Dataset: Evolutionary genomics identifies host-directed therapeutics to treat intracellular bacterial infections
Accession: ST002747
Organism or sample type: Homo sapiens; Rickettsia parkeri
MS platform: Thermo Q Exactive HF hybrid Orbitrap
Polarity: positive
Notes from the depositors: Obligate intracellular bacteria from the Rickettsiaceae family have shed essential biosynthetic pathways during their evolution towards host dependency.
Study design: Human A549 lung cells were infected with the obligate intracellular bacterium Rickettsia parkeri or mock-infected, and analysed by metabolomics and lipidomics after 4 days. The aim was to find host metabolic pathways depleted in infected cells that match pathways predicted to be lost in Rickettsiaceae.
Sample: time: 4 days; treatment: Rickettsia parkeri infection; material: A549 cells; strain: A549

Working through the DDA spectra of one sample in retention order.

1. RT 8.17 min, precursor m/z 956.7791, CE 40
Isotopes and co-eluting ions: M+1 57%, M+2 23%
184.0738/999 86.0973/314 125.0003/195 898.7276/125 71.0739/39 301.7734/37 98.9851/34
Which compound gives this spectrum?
No confident match or formula.

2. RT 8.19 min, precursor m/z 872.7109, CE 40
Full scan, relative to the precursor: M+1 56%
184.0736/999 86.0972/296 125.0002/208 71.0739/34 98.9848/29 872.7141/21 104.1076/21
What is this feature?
Level 3: PC 42:1 | C50H98NO8P | [M+H]+.
Assigned peaks: 872.7141 precursor; 184.0736 C5H15NO4P+; 125.0002 C2H6O4P+; 86.0972 C5H12N+

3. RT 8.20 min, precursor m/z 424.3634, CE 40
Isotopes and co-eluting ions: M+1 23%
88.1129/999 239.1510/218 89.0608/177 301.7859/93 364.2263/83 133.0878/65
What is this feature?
Composition C22H50NO6+; not identified further. Likely class: Organooxygen compounds. Estimated probability 0.94.
Assigned peaks: 239.1510 C10H23O6+

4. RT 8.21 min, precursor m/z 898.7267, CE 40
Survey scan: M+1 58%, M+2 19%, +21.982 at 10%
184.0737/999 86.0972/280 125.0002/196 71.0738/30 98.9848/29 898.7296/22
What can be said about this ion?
Lipid: PC 44:2 (C52H100NO8P, [M+H]+). Sum composition; the individual chains are not resolved.
Assigned peaks: 898.7296 precursor; 184.0737 C5H15NO4P+; 125.0002 C2H6O4P+; 86.0972 C5H12N+

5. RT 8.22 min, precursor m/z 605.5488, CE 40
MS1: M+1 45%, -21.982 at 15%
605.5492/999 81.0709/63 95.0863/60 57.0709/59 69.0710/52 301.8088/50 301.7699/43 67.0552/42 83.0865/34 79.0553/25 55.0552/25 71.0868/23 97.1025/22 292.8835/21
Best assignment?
C37H74NaO4+; most likely C37H74O4 as [M+Na]+. No structure assigned. Likely class: Glycerolipids. Another ion of the same compound would help confirm this. Estimated probability 0.92.
Assigned peaks: 605.5492 precursor; 97.1025 C7H13+; 95.0863 C7H11+; 83.0865 C6H11+; 81.0709 C6H9+; 79.0553 C6H7+; 71.0868 C5H11+; 69.0710 C5H9+; 67.0552 C5H7+; 57.0709 C4H9+; 55.0552 C4H7+

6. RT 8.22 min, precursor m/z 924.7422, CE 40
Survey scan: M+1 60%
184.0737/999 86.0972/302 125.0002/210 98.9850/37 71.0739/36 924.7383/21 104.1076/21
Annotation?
PC 46:3, C54H102NO8P, [M+H]+; phosphatidylcholine by its class-specific fragments.
Assigned peaks: 924.7383 precursor; 184.0737 C5H15NO4P+; 125.0002 C2H6O4P+; 86.0972 C5H12N+

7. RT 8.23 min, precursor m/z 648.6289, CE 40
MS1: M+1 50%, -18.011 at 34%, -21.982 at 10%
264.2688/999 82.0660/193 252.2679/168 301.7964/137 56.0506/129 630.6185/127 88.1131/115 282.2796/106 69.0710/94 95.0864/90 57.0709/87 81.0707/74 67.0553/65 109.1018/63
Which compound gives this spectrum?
Level 3: Cer 18:1;O2/24:1 | C42H81NO3 | [M+H]+.
Assigned peaks: 109.1018 C8H13+; 95.0864 C7H11+; 88.1131 C5H14N+; 82.0660 C5H8N+; 81.0707 C6H9+; 69.0710 C5H9+; 67.0553 C5H7+; 57.0709 C4H9+; 56.0506 C3H6N+

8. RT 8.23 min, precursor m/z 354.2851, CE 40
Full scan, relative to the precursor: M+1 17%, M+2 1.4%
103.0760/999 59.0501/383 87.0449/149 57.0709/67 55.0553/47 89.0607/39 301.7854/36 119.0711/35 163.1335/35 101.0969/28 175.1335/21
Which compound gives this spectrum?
C17H40NO6+; most likely C17H36O6 as [M+NH4]+. No structure assigned. Likely class: Organooxygen compounds. Estimated probability 0.95.
Assigned peaks: 103.0760 C5H11O2+; 87.0449 C4H7O2+; 59.0501 C3H7O+; 57.0709 C4H9+; 55.0553 C4H7+
Ranked candidates for C17H36O6 [M+NH4]+: 0.38 CCCCOCCOCCOCOCCOCCOCCCC; 0.62 not listed

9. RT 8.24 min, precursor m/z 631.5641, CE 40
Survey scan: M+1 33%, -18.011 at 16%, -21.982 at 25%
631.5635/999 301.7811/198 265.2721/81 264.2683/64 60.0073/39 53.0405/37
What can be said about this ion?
Unassigned.

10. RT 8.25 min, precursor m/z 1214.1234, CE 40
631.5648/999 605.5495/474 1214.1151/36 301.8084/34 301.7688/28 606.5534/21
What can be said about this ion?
Unknown.

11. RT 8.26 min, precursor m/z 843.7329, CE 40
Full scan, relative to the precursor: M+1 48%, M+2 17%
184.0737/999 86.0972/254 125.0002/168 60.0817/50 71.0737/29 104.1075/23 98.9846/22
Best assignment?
Lipid: SM 44:1;O2 (C49H99N2O6P, [M+H]+). Only the total of carbons and double bonds is known.
Assigned peaks: 184.0737 C5H15NO4P+; 125.0002 C2H6O4P+; 86.0972 C5H12N+; 60.0817 C3H10N+

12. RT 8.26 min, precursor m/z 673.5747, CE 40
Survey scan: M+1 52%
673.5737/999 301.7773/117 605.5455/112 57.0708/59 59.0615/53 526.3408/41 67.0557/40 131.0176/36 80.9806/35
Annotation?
No confident match or formula.
